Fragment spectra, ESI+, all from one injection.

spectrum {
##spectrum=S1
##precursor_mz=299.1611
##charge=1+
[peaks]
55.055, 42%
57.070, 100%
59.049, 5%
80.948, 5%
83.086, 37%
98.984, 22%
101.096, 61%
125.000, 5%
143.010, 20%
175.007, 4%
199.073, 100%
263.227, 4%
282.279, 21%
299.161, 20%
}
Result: Putatively Bis(2-butoxyethyl) hydrogen phosphate (C12H27O6P, [M+H]+): CCCCOCCOP(=O)(O)OCCOCCCC Regioisomers cannot be ruled out by MS2. Elutes at 10.6 min.
Peaks:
- 299.161 C12H28O6P+ (precursor)
- 199.073 C6H16O5P+ (piece *OP(=O)(O)OCCOCCCC)
- 143.010 C2H8O5P+
- 101.096 C6H13O+ (piece *CCOCCCC)
- 98.984 H4O4P+
- 83.086 C6H11+
- 59.049 C3H7O+
- 57.070 C4H9+ (piece *CCCC)
- 55.055 C4H7+

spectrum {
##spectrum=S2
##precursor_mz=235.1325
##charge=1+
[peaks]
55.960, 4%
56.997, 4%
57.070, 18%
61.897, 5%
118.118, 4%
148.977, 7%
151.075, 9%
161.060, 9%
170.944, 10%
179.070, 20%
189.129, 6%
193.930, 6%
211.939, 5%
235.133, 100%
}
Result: The ion is C14H19O3+. Elutes at 10.4 min.
Peaks:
- 235.133 C14H19O3+ (precursor)
- 179.070 C10H11O3+
- 161.060 C10H9O2+
- 151.075 C9H11O2+
- 57.070 C4H9+
- 56.997 C2HO2+

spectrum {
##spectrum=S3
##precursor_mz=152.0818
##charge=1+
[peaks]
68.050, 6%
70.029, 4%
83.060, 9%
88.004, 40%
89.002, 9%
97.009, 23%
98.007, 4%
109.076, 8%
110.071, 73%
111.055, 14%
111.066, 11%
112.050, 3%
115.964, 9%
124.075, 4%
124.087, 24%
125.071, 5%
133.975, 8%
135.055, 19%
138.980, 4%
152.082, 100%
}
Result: The ion is C7H10N3O+. Elutes at 13.7 min.
Peaks:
- 152.082 C7H10N3O+ (precursor)
- 135.055 C7H7N2O+
- 125.071 C6H9N2O+
- 124.087 C6H10N3+
- 112.050 C4H6N3O+
- 111.055 C5H7N2O+
- 110.071 C5H8N3+
- 109.076 C6H9N2+
- 83.060 C4H7N2+
- 70.029 C3H4NO+
- 68.050 C4H6N+
Structure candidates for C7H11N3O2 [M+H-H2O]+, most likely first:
- 3-amino-4-(1H-imidazol-5-yl)butanoic acid, NC(CC(=O)O)Cc1cnc[nH]1, p=0.30
- 1-Methyl-L-histidine, Cn1cnc(CC(N)C(=O)O)c1, p=0.04
- not listed, p=0.66

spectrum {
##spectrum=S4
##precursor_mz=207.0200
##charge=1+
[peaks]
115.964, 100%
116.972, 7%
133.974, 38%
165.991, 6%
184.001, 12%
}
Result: Unassigned. Elutes at 12.7 min.

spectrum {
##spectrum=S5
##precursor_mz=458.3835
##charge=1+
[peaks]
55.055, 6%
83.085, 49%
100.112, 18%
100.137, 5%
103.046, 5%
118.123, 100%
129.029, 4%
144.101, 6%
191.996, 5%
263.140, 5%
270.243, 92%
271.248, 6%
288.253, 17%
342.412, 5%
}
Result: The ion is C26H52NO5+. Class: Fatty Acyls. Elutes at 10.7 min.
Peaks:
- 288.253 C16H34NO3+
- 270.243 C16H32NO2+
- 144.101 C7H14NO2+
- 118.123 C6H16NO+
- 100.112 C6H14N+
- 83.085 C6H11+
- 55.055 C4H7+

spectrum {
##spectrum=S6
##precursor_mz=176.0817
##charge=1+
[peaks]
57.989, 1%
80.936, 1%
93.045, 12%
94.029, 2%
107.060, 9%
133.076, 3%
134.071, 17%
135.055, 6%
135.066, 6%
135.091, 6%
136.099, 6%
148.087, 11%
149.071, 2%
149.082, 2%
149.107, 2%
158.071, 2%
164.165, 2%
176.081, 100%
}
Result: The ion is C9H10N3O+. Elutes at 13.7 min.
Peaks:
- 176.081 C9H10N3O+ (precursor)
- 158.071 C9H8N3+
- 149.071 C8H9N2O+
- 148.087 C8H10N3+
- 135.055 C7H7N2O+
- 134.071 C7H8N3+
- 133.076 C8H9N2+
- 107.060 C6H7N2+
- 94.029 C5H4NO+
- 93.045 C5H5N2+

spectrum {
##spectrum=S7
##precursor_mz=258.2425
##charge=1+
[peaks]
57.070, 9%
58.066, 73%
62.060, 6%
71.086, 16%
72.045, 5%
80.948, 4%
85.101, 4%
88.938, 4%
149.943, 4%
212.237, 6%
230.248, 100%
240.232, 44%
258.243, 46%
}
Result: C15H32NO2+; most likely C15H31NO2 as [M+H]+. No structure assigned. Elutes at 10.6 min.
Peaks:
- 258.243 C15H32NO2+ (precursor)
- 240.232 C15H30NO+
- 230.248 C14H32NO+
- 212.237 C14H30N+
- 85.101 C6H13+
- 72.045 C3H6NO+
- 71.086 C5H11+
- 62.060 C2H8NO+
- 58.066 C3H8N+
- 57.070 C4H9+
Structure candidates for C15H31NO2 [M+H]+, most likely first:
- CCCCCCCCCCCCN(C=O)CCO (in silico), p=0.20
- not listed, p=0.80

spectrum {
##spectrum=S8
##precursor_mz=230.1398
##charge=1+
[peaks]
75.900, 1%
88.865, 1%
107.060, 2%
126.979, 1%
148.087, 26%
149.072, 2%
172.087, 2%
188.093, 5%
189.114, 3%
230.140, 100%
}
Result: The ion is C12H16N5+. Elutes at 13.7 min.
Peaks:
- 230.140 C12H16N5+ (precursor)
- 189.114 C10H13N4+
- 188.093 C9H10N5+
- 172.087 C10H10N3+
- 148.087 C8H10N3+
- 107.060 C6H7N2+

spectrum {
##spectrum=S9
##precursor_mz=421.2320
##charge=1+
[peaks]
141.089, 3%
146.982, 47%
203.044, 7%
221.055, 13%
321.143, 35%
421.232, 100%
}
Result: C18H39NaO7P+; most likely C18H39O7P as [M+Na]+. No structure assigned. Elutes at 10.6 min.
Peaks:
- 421.232 C18H39NaO7P+ (precursor)
- 321.143 C12H27NaO6P+
- 221.055 C6H15NaO5P+
- 203.044 C6H13NaO4P+
- 146.982 C2H5NaO4P+
- 141.089 C6H14NaO2+
Structure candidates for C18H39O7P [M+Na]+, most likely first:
- Tri(butoxyethyl)phosphate, CCCCOCCOP(=O)(OCCOCCCC)OCCOCCCC, p=0.10
- not listed, p=0.90

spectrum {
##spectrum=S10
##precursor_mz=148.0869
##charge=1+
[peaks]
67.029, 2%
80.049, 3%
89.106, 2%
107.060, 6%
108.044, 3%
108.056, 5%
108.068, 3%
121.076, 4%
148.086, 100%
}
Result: The ion is C8H10N3+. May be an in-source fragment. Elutes at 13.7 min.
Peaks:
- 148.086 C8H10N3+ (precursor)
- 121.076 C7H9N2+
- 108.068 C6H8N2+•
- 108.056 C5H6N3+
- 107.060 C6H7N2+
- 80.049 C5H6N+
- 67.029 C3H3N2+

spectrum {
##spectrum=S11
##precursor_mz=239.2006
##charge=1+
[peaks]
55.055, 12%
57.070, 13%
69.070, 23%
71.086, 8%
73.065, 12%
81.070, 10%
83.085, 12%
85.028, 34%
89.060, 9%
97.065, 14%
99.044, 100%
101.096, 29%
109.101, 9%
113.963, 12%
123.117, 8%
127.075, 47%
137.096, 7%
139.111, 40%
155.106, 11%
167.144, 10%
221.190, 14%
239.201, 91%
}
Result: The ion is C15H27O2+. Elutes at 10.6 min.
Peaks:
- 239.201 C15H27O2+ (precursor)
- 221.190 C15H25O+
- 167.144 C11H19O+
- 155.106 C9H15O2+
- 139.111 C9H15O+
- 137.096 C9H13O+
- 127.075 C7H11O2+
- 123.117 C9H15+
- 109.101 C8H13+
- 101.096 C6H13O+
- 99.044 C5H7O2+
- 97.065 C6H9O+
- 85.028 C4H5O2+
- 83.085 C6H11+
- 81.070 C6H9+
- 73.065 C4H9O+
- 71.086 C5H11+
- 69.070 C5H9+
- 57.070 C4H9+
- 55.055 C4H7+

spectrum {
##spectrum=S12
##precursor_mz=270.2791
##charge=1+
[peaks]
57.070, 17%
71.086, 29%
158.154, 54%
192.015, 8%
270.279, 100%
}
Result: C17H36NO+; most likely C17H35NO as [M+H]+. No structure assigned. Elutes at 10.8 min.
Peaks:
- 270.279 C17H36NO+ (precursor)
- 158.154 C9H20NO+
- 71.086 C5H11+
- 57.070 C4H9+
Structure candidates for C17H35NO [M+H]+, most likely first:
- N,N-bis(2-ethylhexyl)formamide, CCCCC(CC)CN(C=O)CC(CC)CCCC, p=0.20
- N,N-dioctylformamide, CCCCCCCCN(C=O)CCCCCCCC, p=0.06
- N-octylnonanamide, CCCCCCCCNC(=O)CCCCCCCC, p=0.04
- not listed, p=0.70

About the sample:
MS platform: Q Exactive
Method: C18 positive mode Q Exactive
Run type: blank
Study: ONR Primary - Human-Plasma
Repository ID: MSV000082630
